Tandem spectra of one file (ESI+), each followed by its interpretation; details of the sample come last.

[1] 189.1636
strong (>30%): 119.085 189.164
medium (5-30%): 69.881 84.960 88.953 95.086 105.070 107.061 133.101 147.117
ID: Ion formula C14H21+; adduct and structure open. (p = 0.99). Observed at 403 s.
Assigned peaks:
189.164 = C14H21+ precursor
147.117 = C11H15+ (C3H6 lost)
133.101 = C10H13+ (C4H8 lost)
119.085 = C9H11+ (C5H10 lost)
105.070 = C8H9+ (C6H12 lost)
95.086 = C7H11+ (C7H10 lost)

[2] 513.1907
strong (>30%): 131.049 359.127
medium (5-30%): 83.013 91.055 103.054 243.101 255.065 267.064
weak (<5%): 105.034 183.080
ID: C31H29O7+; most likely C31H28O7 as [M+H]+. No structure assigned. Likely class: Diarylheptanoids. (p = 0.97). Observed at 411 s.
Assigned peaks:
359.127 = C23H19O4+
267.064 = C16H11O4+
255.065 = C15H11O4+
243.101 = C15H15O3+
183.080 = C13H11O+
131.049 = C9H7O+
103.054 = C8H7+
91.055 = C7H7+
83.013 = C4H3O2+
Ranked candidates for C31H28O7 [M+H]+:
COc1cc(O)c(C(c2ccccc2)c2c(O)c(C)c(O)c3c2OC(c2ccccc2)CC3=O)c(O)c1C, p=10%
something else, p=90%

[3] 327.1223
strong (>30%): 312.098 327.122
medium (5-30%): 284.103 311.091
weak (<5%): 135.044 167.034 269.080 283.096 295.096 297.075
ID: Ion formula C19H19O5+; adduct and structure open. Likely class: Flavonoids. (p = 1.00). Observed at 414 s.
Assigned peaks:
327.122 = C19H19O5+ precursor
312.098 = C18H16O5+•
311.091 = C18H15O5+ (CH4 lost)
297.075 = C17H13O5+ (C2H6 lost)
284.103 = C17H16O4+•
283.096 = C17H15O4+ (C2H4O lost)
269.080 = C16H13O4+ (C3H6O lost)
167.034 = C8H7O4+
135.044 = C8H7O2+

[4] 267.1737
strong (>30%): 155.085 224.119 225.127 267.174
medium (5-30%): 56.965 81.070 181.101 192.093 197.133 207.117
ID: Ion formula C19H23O+; adduct and structure open. (p = 1.00). Observed at 416 s.
Assigned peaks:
267.174 = C19H23O+ precursor
225.127 = C16H17O+ (C3H6 lost)
224.119 = C16H16O+•
207.117 = C16H15+ (C3H8O lost)
197.133 = C15H17+ (C4H6O lost)
181.101 = C14H13+ (C5H10O lost)
155.085 = C12H11+
81.070 = C6H9+

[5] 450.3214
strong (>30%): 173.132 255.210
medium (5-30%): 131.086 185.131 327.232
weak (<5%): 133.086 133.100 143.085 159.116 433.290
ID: Ion formula C26H44NO5+; adduct and structure open. Another ion of the same compound would help confirm this. (p = 0.92). Observed at 425 s.
Assigned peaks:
173.132 = C13H17+
131.086 = C10H11+

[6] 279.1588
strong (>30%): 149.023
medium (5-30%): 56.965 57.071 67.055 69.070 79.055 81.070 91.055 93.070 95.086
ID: Formula C16H22O4, ion [M+H]+. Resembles Dibutyl phthalate (CCCCOC(=O)c1ccccc1C(=O)OCCCC) but not peak for peak; possibly an isomer. Alternative with the same formula: O=C1CCC2(CC1)OOC1(O2)C2CC3CC(C2)CC1C3. Compound class: Benzenoids / Benzene and substituted derivatives. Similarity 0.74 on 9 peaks. Observed at 425 s.
Assigned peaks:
149.023 = C8H5O3+
95.086 = C7H11+
81.070 = C6H9+
79.055 = C6H7+
69.070 = C5H9+
67.055 = C5H7+
57.071 = C4H9+

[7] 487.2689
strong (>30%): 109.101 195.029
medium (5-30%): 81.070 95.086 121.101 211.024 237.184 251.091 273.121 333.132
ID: C28H39O7+; most likely C28H38O7 as [M+H]+. No structure assigned. (p = 0.93). Observed at 431 s.
Assigned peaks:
251.091 = C13H15O5+
211.024 = C9H7O6+
195.029 = C9H7O5+
121.101 = C9H13+
109.101 = C8H13+
95.086 = C7H11+
81.070 = C6H9+
Ranked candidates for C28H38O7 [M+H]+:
Macrocarpal N, CC(=O)CCC1C(C2C(=O)CCC2(C)C(CC(C)C)c2c(O)c(C=O)c(O)c(C=O)c2O)C1(C)C, p=27%
something else, p=73%

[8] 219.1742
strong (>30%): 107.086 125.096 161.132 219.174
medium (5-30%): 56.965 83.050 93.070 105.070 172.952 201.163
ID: Ion formula C15H23O+; adduct and structure open. (p = 1.00). Observed at 436 s.
Assigned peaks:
219.174 = C15H23O+ precursor
201.163 = C15H21+ (H2O lost)
161.132 = C12H17+ (C3H6O lost)
125.096 = C8H13O+ (C7H10 lost)
107.086 = C8H11+
105.070 = C8H9+
93.070 = C7H9+
83.050 = C5H7O+

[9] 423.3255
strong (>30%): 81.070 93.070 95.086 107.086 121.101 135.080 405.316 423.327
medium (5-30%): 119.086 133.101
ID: Ion formula C29H43O2+; adduct and structure open. (p = 0.99). Observed at 441 s.
Assigned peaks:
423.327 = C29H43O2+ precursor
405.316 = C29H41O+ (H2O lost)
135.080 = C9H11O+
133.101 = C10H13+
121.101 = C9H13+
119.086 = C9H11+
107.086 = C8H11+
95.086 = C7H11+
93.070 = C7H9+
81.070 = C6H9+

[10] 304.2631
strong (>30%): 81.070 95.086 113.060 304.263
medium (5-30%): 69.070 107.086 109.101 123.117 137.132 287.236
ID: Ion formula C20H34NO+; adduct and structure open. (p = 1.00). Observed at 443 s.
Assigned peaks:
304.263 = C20H34NO+ precursor
287.236 = C20H31O+ (NH3 lost)
137.132 = C10H17+
123.117 = C9H15+
109.101 = C8H13+
107.086 = C8H11+
95.086 = C7H11+
81.070 = C6H9+
69.070 = C5H9+

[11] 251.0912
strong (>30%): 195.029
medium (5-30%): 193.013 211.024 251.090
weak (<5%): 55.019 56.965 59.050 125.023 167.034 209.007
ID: C13H15O5+; most likely C13H14O5 as [M+H]+. No structure assigned. (p = 0.73). Observed at 445 s.
Assigned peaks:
251.090 = C13H15O5+ precursor
195.029 = C9H7O5+ (C4H8 lost)
193.013 = C9H5O5+ (C4H10 lost)
Ranked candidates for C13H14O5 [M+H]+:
CC(C)=CCc1c(O)c(C=O)c(O)c(C=O)c1O (in silico), p=11%
something else, p=89%

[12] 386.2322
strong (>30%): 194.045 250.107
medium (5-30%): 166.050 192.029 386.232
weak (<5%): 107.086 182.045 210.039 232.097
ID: C23H32NO4+; most likely C23H31NO4 as [M+H]+. No structure assigned. (p = 0.72). Observed at 449 s.
Assigned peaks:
386.232 = C23H32NO4+ precursor
250.107 = C13H16NO4+
194.045 = C9H8NO4+
192.029 = C9H6NO4+
166.050 = C8H8NO3+

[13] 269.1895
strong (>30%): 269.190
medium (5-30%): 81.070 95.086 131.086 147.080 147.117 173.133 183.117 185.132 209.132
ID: Ion formula C19H25O+; adduct and structure open. (p = 1.00). Observed at 450 s.
Assigned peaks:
269.190 = C19H25O+ precursor
209.132 = C16H17+ (C3H8O lost)
185.132 = C14H17+ (C5H8O lost)
183.117 = C14H15+ (C5H10O lost)
173.133 = C13H17+ (C6H8O lost)
147.117 = C11H15+
147.080 = C10H11O+
131.086 = C10H11+
95.086 = C7H11+
81.070 = C6H9+

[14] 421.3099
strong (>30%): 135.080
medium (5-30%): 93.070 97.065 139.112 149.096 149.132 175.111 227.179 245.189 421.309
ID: Tentative composition C29H41O2+. (p = 0.81). Observed at 457 s.
Assigned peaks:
421.309 = C29H41O2+ precursor
245.189 = C17H25O+
227.179 = C17H23+
175.111 = C12H15O+
149.132 = C11H17+
149.096 = C10H13O+
139.112 = C9H15O+
135.080 = C9H11O+
97.065 = C6H9O+
93.070 = C7H9+

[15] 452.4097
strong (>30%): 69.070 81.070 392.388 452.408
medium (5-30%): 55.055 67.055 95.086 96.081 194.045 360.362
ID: C28H54NO3+; most likely C28H53NO3 as [M+H]+. No structure assigned. (p = 0.70). Observed at 464 s.
Assigned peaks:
452.408 = C28H54NO3+ precursor
392.388 = C26H50NO+ (C2H4O2 lost)
360.362 = C25H46N+ (C3H8O3 lost)
96.081 = C6H10N+
95.086 = C7H11+
81.070 = C6H9+
69.070 = C5H9+
67.055 = C5H7+
55.055 = C4H7+

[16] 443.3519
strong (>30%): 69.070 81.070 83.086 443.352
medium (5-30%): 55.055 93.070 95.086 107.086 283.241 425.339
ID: Ion formula C29H47O3+; adduct and structure open. (p = 1.00). Observed at 467 s.
Assigned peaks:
443.352 = C29H47O3+ precursor
107.086 = C8H11+
95.086 = C7H11+
93.070 = C7H9+
83.086 = C6H11+
81.070 = C6H9+
69.070 = C5H9+
55.055 = C4H7+

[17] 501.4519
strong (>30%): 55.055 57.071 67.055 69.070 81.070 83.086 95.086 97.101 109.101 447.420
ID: C30H61O5+; most likely C30H60O5 as [M+H]+. No structure assigned. (p = 0.94). Observed at 471 s.
Assigned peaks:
447.420 = C30H55O2+ (3 H2O lost)
109.101 = C8H13+
97.101 = C7H13+
95.086 = C7H11+
83.086 = C6H11+
81.070 = C6H9+
69.070 = C5H9+
67.055 = C5H7+
57.071 = C4H9+
55.055 = C4H7+
Ranked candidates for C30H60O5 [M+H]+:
15,28,30-trihydroxytriacontanoic acid, O=C(O)CCCCCCCCCCCCCC(O)CCCCCCCCCCCCC(O)CCO, p=6%
2-[2,2,3,3-tetrakis(2-hydroxyethyl)cycloicosyl]ethanol, OCCC1CCCCCCCCCCCCCCCCCC(CCO)(CCO)C1(CCO)CCO, p=4%
something else, p=90%

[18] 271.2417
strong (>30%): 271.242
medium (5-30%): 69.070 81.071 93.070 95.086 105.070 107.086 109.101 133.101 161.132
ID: Ion formula C20H31+; adduct and structure open. (p = 1.00). Observed at 474 s.
Assigned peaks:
271.242 = C20H31+ precursor
161.132 = C12H17+
133.101 = C10H13+
109.101 = C8H13+
107.086 = C8H11+
105.070 = C8H9+
95.086 = C7H11+
93.070 = C7H9+
81.071 = C6H9+
69.070 = C5H9+

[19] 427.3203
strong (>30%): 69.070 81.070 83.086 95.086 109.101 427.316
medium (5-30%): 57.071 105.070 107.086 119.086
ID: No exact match. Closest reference: enoxolone, CC1(C(=O)O)CCC2(C)CCC3(C)C(=CC(=O)C4C5(C)CCC(O)C(C)(C)C5CCC43C)C2C1 ([M+H-H2O]+ 453.3363), shifted by -26.0157 (-C2H2). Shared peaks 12, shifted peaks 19. Ion formula C28H43O3+. The formula is firmer than the structure. Observed at 475 s.
Assigned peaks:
427.316 = C28H43O3+ precursor
119.086 = C9H11+
109.101 = C8H13+
107.086 = C8H11+
105.070 = C8H9+
95.086 = C7H11+
83.086 = C6H11+
81.070 = C6H9+
69.070 = C5H9+
57.071 = C4H9+

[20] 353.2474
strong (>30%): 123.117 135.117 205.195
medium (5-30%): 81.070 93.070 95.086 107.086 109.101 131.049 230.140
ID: C24H33O2+; most likely C24H32O2 as [M+H]+. No structure assigned. (p = 0.90). Observed at 475 s.
Assigned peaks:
205.195 = C15H25+
135.117 = C10H15+
131.049 = C9H7O+
123.117 = C9H15+
109.101 = C8H13+
107.086 = C8H11+
95.086 = C7H11+
93.070 = C7H9+
81.070 = C6H9+
Ranked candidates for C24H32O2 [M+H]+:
CC1CCC2C(C)(C)C3CC12CCC3(C)OC(=O)C=Cc1ccccc1, p=6%
CC1=CCCC2(C)CCC(C(C)C)C(OC(=O)C=Cc3ccccc3)C12, p=6%
something else, p=88%

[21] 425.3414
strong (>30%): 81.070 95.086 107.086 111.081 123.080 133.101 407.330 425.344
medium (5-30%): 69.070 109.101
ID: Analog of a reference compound (CC(=CCCC(C)C1CCC2(C)C3=CCC4C(C)(C)C(=O)CCC4(C)C3CCC12C)C(=O)O); mass difference -30.0106, -CH2O. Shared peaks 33, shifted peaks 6. Ion C29H45O2+, neutral C29H44O2. Treat the relationship as a lead only. Observed at 477 s.
Assigned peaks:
425.344 = C29H45O2+ precursor
407.330 = C29H43O+ (H2O lost)
133.101 = C10H13+
123.080 = C8H11O+
111.081 = C7H11O+
109.101 = C8H13+
107.086 = C8H11+
95.086 = C7H11+
81.070 = C6H9+
69.070 = C5H9+

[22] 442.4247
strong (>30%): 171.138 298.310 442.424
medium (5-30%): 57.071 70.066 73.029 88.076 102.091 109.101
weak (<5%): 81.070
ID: Ion formula C27H56NO3+; adduct and structure open. Likely class: Fatty Acyls. (p = 0.97). Observed at 480 s.
Assigned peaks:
442.424 = C27H56NO3+ precursor
298.310 = C19H40NO+
171.138 = C10H19O2+
109.101 = C8H13+
102.091 = C5H12NO+
88.076 = C4H10NO+
81.070 = C6H9+
73.029 = C3H5O2+
70.066 = C4H8N+
57.071 = C4H9+

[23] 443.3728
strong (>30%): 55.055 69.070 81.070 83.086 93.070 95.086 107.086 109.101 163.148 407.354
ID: Tentative composition C26H51O5+. (p = 0.70). Observed at 482 s.
Assigned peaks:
407.354 = C26H47O3+ (2 H2O lost)
163.148 = C12H19+
109.101 = C8H13+
107.086 = C8H11+
95.086 = C7H11+
93.070 = C7H9+
83.086 = C6H11+
81.070 = C6H9+
69.070 = C5H9+
55.055 = C4H7+

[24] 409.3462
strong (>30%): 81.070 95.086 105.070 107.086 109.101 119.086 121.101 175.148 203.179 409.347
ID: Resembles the [M+H-H2O]+ spectrum of Dipterocarpol (CC(C)=CCCC(C)(O)C1CCC2(C)C1CCC1C3(C)CCC(=O)C(C)(C)C3CCC12C, m/z 425.3778); the precursor differs by -CH4. 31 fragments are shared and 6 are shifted. Ion formula C29H45O+. The scaffold is a hypothesis. Observed at 487 s.
Assigned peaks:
409.347 = C29H45O+ precursor
203.179 = C15H23+
175.148 = C13H19+
121.101 = C9H13+
119.086 = C9H11+
109.101 = C8H13+
107.086 = C8H11+
105.070 = C8H9+
95.086 = C7H11+
81.070 = C6H9+

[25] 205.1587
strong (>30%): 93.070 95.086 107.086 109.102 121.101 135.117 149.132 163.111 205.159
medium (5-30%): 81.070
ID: Ion formula C14H21O+; adduct and structure open. (p = 1.00). Observed at 489 s.
Assigned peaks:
205.159 = C14H21O+ precursor
163.111 = C11H15O+ (C3H6 lost)
149.132 = C11H17+ (C3H4O lost)
135.117 = C10H15+ (C4H6O lost)
121.101 = C9H13+ (C5H8O lost)
109.102 = C8H13+ (C6H8O lost)
107.086 = C8H11+ (C6H10O lost)
95.086 = C7H11+
93.070 = C7H9+
81.070 = C6H9+

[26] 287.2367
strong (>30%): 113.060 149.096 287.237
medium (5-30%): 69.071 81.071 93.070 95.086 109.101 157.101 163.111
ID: Ion formula C20H31O+; adduct and structure open. (p = 1.00). Observed at 489 s.
Assigned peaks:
287.237 = C20H31O+ precursor
163.111 = C11H15O+
157.101 = C12H13+
149.096 = C10H13O+
109.101 = C8H13+
95.086 = C7H11+
93.070 = C7H9+
81.071 = C6H9+
69.071 = C5H9+
Ranked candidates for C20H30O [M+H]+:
11-oxomiltiradiene, CC(C)C1=CC(=O)C2=C(CCC3C(C)(C)CCCC23C)C1, p=24%
CC12CCC3(C1)C(=CC2=O)CCC1C(C)(C)CCCC13C, p=5%
CC(C)C1=CCC2C(=C1)C(=O)CC1C(C)(C)CCCC21C, p=4%
something else, p=67%

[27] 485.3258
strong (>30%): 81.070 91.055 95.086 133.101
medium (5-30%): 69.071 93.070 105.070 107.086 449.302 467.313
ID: Ion formula C30H45O5+; adduct and structure open. (p = 1.00). Observed at 489 s.
Assigned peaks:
133.101 = C10H13+
107.086 = C8H11+
105.070 = C8H9+
95.086 = C7H11+
93.070 = C7H9+
91.055 = C7H7+
81.070 = C6H9+
69.071 = C5H9+

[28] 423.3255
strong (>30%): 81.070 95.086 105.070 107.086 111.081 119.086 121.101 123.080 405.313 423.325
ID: Ion formula C29H43O2+; adduct and structure open. Likely class: Prenol lipids. (p = 1.00). Observed at 492 s.
Assigned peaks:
423.325 = C29H43O2+ precursor
123.080 = C8H11O+
121.101 = C9H13+
119.086 = C9H11+
111.081 = C7H11O+
107.086 = C8H11+
105.070 = C8H9+
95.086 = C7H11+
81.070 = C6H9+

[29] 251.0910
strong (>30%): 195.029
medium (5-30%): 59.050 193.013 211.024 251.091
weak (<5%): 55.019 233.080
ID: Tentative composition C13H15O5+. (p = 0.73). Observed at 493 s.
Assigned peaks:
251.091 = C13H15O5+ precursor
195.029 = C9H7O5+ (C4H8 lost)
193.013 = C9H5O5+ (C4H10 lost)
59.050 = C3H7O+

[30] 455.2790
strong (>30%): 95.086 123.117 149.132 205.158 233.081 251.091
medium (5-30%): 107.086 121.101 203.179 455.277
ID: Ion formula C28H39O5+; adduct and structure open. (p = 1.00). Observed at 493 s.
Assigned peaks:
455.277 = C28H39O5+ precursor
251.091 = C13H15O5+
233.081 = C13H13O4+
205.158 = C14H21O+
203.179 = C15H23+
149.132 = C11H17+
123.117 = C9H15+
121.101 = C9H13+
107.086 = C8H11+
95.086 = C7H11+
Ranked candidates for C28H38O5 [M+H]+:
CC1=CC2C(CCC3(C)Oc4c(c(O)c(C=O)c(O)c4C(=O)CC(C)C)CC3CC1)C2(C)C, p=7%
Euglobal IVa, CC1=CCCC2(C)Oc3c(C=O)c(O)c(C=O)c(O)c3C(CC(C)C)C2C2C(CC1)C2(C)C, p=6%
Macrocarpal C, C=C1CCC2C(C3C1CCC3(C)C(CC(C)C)c1c(O)c(C=O)c(O)c(C=O)c1O)C2(C)C, p=5%
C=C(C)C1C=C2C(C)CCC(Cc3c(O)c(C=O)c(O)c(C(=O)CC(C)C)c3O)C2(C)CC1, p=4%
something else, p=78%

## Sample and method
MS platform: Q Exactive Plus
Study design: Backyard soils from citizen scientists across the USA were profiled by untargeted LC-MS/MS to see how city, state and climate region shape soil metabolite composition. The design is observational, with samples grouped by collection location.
Sample metadata: state: CA; method: C18 reverse phase, positive mode, Q Exactive Plus; extract: methanol/dichloromethane/ethyl acetate/acetonitrile 1:1:1:1; setting: city: Ladera Ranch; material: backyard soil
Dataset: Universtiy of Oklahoma USA soils 2019
MassIVE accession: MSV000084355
